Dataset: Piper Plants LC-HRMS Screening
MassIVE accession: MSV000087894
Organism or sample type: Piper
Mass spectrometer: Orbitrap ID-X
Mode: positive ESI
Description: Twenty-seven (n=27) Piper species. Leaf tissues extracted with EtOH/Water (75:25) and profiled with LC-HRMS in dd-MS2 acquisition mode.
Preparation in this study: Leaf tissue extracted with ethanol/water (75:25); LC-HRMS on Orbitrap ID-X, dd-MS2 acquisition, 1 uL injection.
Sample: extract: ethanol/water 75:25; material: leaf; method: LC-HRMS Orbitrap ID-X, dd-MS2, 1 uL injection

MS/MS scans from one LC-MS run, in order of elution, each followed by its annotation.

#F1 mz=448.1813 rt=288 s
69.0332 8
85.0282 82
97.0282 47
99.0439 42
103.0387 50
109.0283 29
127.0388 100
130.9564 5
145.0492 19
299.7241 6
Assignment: C19H30NO11+; most likely C19H26O11 as [M+NH4]+. No structure assigned. Class: Saccharolipids.
Annotated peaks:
  69.0332 C4H5O+
  85.0282 C4H5O2+
  97.0282 C5H5O2+
  99.0439 C5H7O2+
  103.0387 C4H7O3+
  109.0283 C6H5O2+
  127.0388 C6H7O3+
  145.0492 C6H9O4+
Structure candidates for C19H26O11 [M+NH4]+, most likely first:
  11% COc1ccc(OC2OC(COC(=O)CC(C)(O)CC(=O)O)C(O)C(O)C2O)cc1 (in silico)
  89% none of these

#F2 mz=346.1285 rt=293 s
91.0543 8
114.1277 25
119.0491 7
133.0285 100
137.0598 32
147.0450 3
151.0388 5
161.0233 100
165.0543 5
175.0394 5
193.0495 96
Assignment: The ion is C18H20NO6+. Class: Phenols.
Annotated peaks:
  91.0543 C7H7+
  119.0491 C8H7O+
  133.0285 C8H5O2+
  137.0598 C8H9O2+
  151.0388 C8H7O3+
  161.0233 C9H5O3+
  165.0543 C9H9O3+
  175.0394 C10H7O3+
  193.0495 C10H9O4+

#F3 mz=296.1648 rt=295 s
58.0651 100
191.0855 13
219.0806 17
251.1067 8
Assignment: C19H22NO2+; most likely C19H22NO2 as [M]+. No structure assigned. Class: Aporphines.
Annotated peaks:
  58.0651 C3H8N+
  191.0855 C15H11+
  219.0806 C16H11O+ loss of C3H11NO
  251.1067 C17H15O2+ loss of C2H7N
Structure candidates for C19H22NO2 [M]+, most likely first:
  14% COc1ccc2c(c1O)-c1cccc3c1C(C2)[N+](C)(C)CC3
  12% COc1cc2c3c(c1O)-c1ccccc1CC3[N+](C)(C)CC2 (in silico)
  8% Annonamine, COc1c(O)cc2c3c1-c1ccccc1CC3[N+](C)(C)CC2
  66% none of these
